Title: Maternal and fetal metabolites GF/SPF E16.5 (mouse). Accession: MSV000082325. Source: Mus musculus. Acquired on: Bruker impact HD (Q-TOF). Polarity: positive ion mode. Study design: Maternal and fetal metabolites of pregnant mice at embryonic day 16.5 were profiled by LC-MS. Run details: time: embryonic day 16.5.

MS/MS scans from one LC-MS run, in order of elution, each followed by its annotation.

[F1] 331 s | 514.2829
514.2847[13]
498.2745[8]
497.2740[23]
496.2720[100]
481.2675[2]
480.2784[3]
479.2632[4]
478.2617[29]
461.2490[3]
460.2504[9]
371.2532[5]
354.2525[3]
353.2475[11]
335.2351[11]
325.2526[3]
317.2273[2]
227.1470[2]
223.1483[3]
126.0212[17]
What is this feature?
Composition C26H44NO7S+; not identified further. Likely class: Steroids and steroid derivatives. (p = 0.99).
Annotated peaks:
514.2847 precursor
496.2720 C26H42NO6S+ loss of H2O
478.2617 C26H40NO5S+ loss of 2 H2O
460.2504 C26H38NO4S+ loss of 3 H2O
371.2532 C24H35O3+
126.0212 C2H8NO3S+

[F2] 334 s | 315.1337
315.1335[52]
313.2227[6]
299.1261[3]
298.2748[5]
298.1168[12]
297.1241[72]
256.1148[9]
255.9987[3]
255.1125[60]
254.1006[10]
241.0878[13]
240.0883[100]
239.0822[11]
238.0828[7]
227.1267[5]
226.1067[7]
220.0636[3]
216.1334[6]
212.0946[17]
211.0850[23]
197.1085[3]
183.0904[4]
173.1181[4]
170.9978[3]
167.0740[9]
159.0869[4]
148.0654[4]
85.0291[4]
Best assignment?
Ion C17H19N2O4+, likely [M+H]+ of C17H18N2O4; structure open. (p = 0.95).
Annotated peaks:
315.1335 precursor
297.1241 C17H17N2O3+ loss of H2O
255.1125 C15H15N2O2+ loss of C2H4O2
238.0828 C15H12NO2+ loss of C2H7NO2
226.1067 C11H16NO4+ loss of C6H3N
211.0850 C13H11N2O+
183.0904 C12H11N2+

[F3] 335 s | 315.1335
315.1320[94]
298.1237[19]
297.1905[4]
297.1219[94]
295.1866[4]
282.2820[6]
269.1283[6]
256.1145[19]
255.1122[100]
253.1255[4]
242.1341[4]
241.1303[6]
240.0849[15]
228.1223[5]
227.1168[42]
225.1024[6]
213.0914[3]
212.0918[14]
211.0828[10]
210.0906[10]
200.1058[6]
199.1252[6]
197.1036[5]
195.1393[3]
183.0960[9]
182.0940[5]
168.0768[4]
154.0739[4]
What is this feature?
Ion C17H19N2O4+, likely [M+H]+ of C17H18N2O4; structure open. (p = 0.92).
Annotated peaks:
315.1320 precursor
297.1219 C17H17N2O3+ loss of H2O
269.1283 C16H17N2O2+ loss of CH2O2
255.1122 C15H15N2O2+ loss of C2H4O2
241.1303 C15H17N2O+ loss of C2H2O3
227.1168 C14H15N2O+ loss of C3H4O3
225.1024 C14H13N2O+ loss of C3H6O3
212.0918 C10H14NO4+
210.0906 C14H12NO+
200.1058 C13H14NO+
182.0940 C13H12N+

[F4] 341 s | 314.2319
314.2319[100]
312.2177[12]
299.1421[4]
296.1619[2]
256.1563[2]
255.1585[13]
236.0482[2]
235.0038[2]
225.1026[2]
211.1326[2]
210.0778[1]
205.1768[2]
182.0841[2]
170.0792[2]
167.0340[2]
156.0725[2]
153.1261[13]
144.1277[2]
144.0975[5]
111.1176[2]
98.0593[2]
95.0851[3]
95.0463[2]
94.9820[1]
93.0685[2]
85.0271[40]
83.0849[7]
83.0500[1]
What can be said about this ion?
Composition C17H32NO4+; not identified further. Likely class: Fatty Acyls. (p = 0.99).
Annotated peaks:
314.2319 precursor
255.1585 C14H23O4+ loss of C3H9N
211.1326 C12H19O3+
170.0792 C8H12NO3+
153.1261 C10H17O+
98.0593 C5H8NO+
95.0851 C7H11+
85.0271 C4H5O2+
83.0849 C6H11+

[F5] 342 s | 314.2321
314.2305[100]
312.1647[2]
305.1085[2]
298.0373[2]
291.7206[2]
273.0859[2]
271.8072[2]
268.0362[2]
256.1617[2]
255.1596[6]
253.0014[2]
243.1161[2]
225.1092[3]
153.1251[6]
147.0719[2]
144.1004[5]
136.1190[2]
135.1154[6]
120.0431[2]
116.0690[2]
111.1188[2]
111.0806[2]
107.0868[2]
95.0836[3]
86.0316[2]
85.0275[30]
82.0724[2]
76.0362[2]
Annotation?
[M+H]+ of CAR 10:1, C17H31NO4 (rule-based lipid annotation).
Annotated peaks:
314.2305 precursor
255.1596 C14H23O4+ loss of C3H9N
153.1251 C10H17O+
144.1004 C7H14NO2+
135.1154 C10H15+
120.0431 C7H6NO+
116.0690 C5H10NO2+
111.0806 C7H11O+
95.0836 C7H11+
85.0275 C4H5O2+

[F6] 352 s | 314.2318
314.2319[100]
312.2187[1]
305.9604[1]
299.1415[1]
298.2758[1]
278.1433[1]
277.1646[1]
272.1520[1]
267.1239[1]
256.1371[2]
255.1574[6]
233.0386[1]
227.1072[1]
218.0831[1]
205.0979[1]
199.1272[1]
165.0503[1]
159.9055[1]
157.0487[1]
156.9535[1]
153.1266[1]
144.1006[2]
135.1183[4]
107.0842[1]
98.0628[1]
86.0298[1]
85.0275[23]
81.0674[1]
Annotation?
Lipid: CAR 10:1 (C17H31NO4, [M+H]+).
Annotated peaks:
314.2319 precursor
255.1574 C14H23O4+ loss of C3H9N
153.1266 C10H17O+
144.1006 C7H14NO2+
85.0275 C4H5O2+

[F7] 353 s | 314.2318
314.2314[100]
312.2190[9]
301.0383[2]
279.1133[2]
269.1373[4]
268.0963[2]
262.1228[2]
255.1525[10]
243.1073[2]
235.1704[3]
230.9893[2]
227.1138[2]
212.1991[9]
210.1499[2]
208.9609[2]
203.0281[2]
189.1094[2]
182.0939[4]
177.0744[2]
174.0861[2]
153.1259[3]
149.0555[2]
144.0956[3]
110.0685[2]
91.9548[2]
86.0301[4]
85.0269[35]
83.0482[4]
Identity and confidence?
Composition C17H32NO4+; not identified further. Likely class: Fatty Acyls. (p = 0.97).
Annotated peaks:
314.2314 precursor
212.1991 C13H26NO+
189.1094 C9H17O4+
153.1259 C10H17O+
85.0269 C4H5O2+
83.0482 C5H7O+

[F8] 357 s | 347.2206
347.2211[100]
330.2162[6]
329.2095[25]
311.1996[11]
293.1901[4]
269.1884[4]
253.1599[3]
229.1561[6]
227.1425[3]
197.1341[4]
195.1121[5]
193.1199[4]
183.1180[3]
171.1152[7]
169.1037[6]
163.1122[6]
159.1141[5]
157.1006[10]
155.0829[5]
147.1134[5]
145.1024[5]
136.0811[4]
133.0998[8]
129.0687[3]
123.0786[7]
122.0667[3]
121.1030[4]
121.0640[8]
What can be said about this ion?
Ion C21H31O4+, likely [M+H]+ of C21H30O4; structure open. Likely class: Steroids and steroid derivatives. (p = 0.88).
Annotated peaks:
347.2211 precursor
329.2095 C21H29O3+ loss of H2O
311.1996 C21H27O2+ loss of 2 H2O
293.1901 C21H25O+ loss of 3 H2O
269.1884 C19H25O+ loss of C2H6O3
229.1561 C16H21O+
227.1425 C16H19O+
193.1199 C12H17O2+
171.1152 C13H15+
163.1122 C11H15O+
157.1006 C12H13+
133.0998 C10H13+
129.0687 C10H9+
123.0786 C8H11O+
121.0640 C8H9O+
Structure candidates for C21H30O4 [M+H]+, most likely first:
CC12CCC(=O)CC1=CCC1C2C(O)CC2(C)C(C(=O)CO)CCC12 (0.44)
CC12CC(O)C3C(CCC4=CC(=O)CCC43C)C1CC(O)C2=CCO (0.11)
CC(=O)C1(O)CCC2C3CC=C4CC(=O)CCC4(C)C3C(O)CC21C (0.05)
CC(=O)C1CC(O)C2C3CC=C4CC(=O)CCC4(C)C3CC(O)C12C (0.03)
other (0.37)

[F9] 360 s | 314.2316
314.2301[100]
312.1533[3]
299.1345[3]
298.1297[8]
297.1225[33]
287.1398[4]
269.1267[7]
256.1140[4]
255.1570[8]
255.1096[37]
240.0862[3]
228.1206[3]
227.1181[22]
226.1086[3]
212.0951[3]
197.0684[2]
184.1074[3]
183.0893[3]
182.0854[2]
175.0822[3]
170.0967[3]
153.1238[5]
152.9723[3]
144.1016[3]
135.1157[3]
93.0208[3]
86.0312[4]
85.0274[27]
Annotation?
acylcarnitine; CAR 10:1; C17H31NO4; [M+H]+.
Annotated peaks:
314.2301 precursor
255.1570 C14H23O4+ loss of C3H9N
170.0967 C12H12N+
144.1016 C7H14NO2+
135.1157 C10H15+
85.0274 C4H5O2+

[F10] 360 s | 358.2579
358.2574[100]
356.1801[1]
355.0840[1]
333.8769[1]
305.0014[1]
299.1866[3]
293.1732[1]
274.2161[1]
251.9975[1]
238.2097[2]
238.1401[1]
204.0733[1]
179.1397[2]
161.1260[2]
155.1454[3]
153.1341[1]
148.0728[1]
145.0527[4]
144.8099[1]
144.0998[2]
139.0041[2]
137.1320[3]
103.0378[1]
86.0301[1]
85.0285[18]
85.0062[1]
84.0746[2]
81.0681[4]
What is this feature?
[M+H]+ of CAR 12:1;O, C19H35NO5 (rule-based lipid annotation).
Annotated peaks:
358.2574 precursor
274.2161 C18H28NO+ loss of CH8O4
144.0998 C7H14NO2+
137.1320 C10H17+
103.0378 C4H7O3+
85.0285 C4H5O2+
81.0681 C6H9+

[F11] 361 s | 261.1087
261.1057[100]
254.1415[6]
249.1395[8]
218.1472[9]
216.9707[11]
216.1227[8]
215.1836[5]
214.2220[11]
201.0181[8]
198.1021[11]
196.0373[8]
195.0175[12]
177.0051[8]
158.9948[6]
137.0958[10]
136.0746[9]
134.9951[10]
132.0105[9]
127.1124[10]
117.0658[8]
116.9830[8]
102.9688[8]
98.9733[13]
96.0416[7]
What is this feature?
No confident match or formula.

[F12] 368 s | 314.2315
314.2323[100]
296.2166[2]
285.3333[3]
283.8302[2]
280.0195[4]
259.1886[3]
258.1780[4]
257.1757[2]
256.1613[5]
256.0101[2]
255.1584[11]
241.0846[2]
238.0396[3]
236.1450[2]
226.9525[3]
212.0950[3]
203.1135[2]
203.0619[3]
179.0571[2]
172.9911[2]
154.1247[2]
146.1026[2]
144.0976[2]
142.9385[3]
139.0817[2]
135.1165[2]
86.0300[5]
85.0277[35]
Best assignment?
Composition C17H32NO4+; not identified further. Likely class: Fatty Acyls. (p = 0.98).
Annotated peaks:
314.2323 precursor
259.1886 C14H27O4+ loss of C3H5N
255.1584 C14H23O4+ loss of C3H9N
135.1165 C10H15+
85.0277 C4H5O2+

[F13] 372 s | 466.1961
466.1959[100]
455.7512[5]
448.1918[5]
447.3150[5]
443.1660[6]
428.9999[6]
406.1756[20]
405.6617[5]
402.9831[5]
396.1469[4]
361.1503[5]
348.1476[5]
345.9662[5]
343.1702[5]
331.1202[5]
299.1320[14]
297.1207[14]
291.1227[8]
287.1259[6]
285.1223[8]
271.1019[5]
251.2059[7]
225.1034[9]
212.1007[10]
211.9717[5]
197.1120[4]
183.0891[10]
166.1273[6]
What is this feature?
No confident match or formula.

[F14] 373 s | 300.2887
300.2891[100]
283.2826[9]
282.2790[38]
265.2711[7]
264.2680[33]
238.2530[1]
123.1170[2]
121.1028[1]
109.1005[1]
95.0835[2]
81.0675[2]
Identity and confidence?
Ion C18H38NO2+, likely [M+H]+ of C18H37NO2; structure open. (p = 0.95).
Annotated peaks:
300.2891 precursor
282.2790 C18H36NO+ loss of H2O
264.2680 C18H34N+ loss of 2 H2O
95.0835 C7H11+

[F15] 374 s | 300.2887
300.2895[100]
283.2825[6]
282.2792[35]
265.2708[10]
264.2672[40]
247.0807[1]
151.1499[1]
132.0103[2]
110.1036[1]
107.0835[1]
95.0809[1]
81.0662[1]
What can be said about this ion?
Ion C18H38NO2+, likely [M+H]+ of C18H37NO2; structure open. (p = 0.94).
Annotated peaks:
300.2895 precursor
282.2792 C18H36NO+ loss of H2O
264.2672 C18H34N+ loss of 2 H2O

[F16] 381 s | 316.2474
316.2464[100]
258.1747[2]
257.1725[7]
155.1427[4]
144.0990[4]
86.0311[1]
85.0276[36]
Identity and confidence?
Composition C17H34NO4+; not identified further. Likely class: Fatty Acyls. (p = 1.00).
Annotated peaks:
316.2464 precursor
257.1725 C14H25O4+ loss of C3H9N
155.1427 C10H19O+
85.0276 C4H5O2+

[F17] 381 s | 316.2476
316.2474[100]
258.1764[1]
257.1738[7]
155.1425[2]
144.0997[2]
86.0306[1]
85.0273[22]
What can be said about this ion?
acylcarnitine; CAR 10:0; C17H33NO4; [M+H]+. The spectrum gives chain length, not branching or attachment site.
Annotated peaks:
316.2474 precursor
257.1738 C14H25O4+ loss of C3H9N
155.1425 C10H19O+
144.0997 C7H14NO2+
85.0273 C4H5O2+

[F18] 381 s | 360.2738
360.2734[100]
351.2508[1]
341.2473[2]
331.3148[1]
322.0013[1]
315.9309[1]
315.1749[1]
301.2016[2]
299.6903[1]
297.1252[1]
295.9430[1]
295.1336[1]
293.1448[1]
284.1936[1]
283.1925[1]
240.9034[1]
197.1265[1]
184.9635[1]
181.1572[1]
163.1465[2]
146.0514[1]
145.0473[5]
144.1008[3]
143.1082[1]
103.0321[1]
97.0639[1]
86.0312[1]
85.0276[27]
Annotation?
Fragments are those of a acylcarnitine. Mass fits CAR 12:0;O, C19H37NO5, as [M+H]+.
Annotated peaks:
360.2734 precursor
301.2016 C16H29O5+ loss of C3H9N
181.1572 C12H21O+
163.1465 C12H19+
145.0473 C6H9O4+
144.1008 C7H14NO2+
85.0276 C4H5O2+

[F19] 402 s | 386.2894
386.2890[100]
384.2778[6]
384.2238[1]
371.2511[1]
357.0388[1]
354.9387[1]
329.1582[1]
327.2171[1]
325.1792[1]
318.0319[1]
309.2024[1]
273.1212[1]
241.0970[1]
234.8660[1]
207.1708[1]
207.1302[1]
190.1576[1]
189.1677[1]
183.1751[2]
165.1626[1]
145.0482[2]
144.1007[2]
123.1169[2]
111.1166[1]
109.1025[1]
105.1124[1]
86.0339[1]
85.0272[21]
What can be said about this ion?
Fragments are those of a acylcarnitine. Mass fits CAR 14:1;O, C21H39NO5, as [M+H]+.
Annotated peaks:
386.2890 precursor
327.2171 C18H31O5+ loss of C3H9N
165.1626 C12H21+
145.0482 C6H9O4+
144.1007 C7H14NO2+
123.1169 C9H15+
85.0272 C4H5O2+

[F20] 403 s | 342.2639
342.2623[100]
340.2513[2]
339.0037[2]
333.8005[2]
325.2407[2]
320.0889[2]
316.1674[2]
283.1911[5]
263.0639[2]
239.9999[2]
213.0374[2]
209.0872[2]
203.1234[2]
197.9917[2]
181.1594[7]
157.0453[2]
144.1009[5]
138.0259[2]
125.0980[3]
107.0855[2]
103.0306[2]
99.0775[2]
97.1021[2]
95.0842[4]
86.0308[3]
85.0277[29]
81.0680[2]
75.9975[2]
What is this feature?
acylcarnitine; CAR 12:1; C19H35NO4; [M+H]+. Double-bond position and branching are not determined.
Annotated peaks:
342.2623 precursor
283.1911 C16H27O4+ loss of C3H9N
144.1009 C7H14NO2+
107.0855 C8H11+
95.0842 C7H11+
85.0277 C4H5O2+
81.0680 C6H9+

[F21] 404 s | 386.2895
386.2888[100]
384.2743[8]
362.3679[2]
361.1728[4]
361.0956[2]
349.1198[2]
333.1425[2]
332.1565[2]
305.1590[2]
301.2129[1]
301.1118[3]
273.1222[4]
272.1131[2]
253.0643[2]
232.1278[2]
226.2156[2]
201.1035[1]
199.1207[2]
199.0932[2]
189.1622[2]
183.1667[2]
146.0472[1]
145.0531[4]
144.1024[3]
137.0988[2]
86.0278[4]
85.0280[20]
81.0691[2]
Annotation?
Level 3: CAR 14:1;O | C21H39NO5 | [M+H]+.
Annotated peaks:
386.2888 precursor
301.2129 C20H29O2+ loss of CH11NO3
226.2156 C14H28NO+
189.1622 C14H21+
144.1024 C7H14NO2+
85.0280 C4H5O2+
81.0691 C6H9+

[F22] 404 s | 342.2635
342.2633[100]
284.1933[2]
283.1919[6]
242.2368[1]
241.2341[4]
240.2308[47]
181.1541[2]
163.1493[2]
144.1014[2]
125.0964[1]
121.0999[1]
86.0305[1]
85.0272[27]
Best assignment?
Level 3: CAR 12:1 | C19H35NO4 | [M+H]+.
Annotated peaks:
342.2633 precursor
240.2308 C15H30NO+
144.1014 C7H14NO2+
85.0272 C4H5O2+
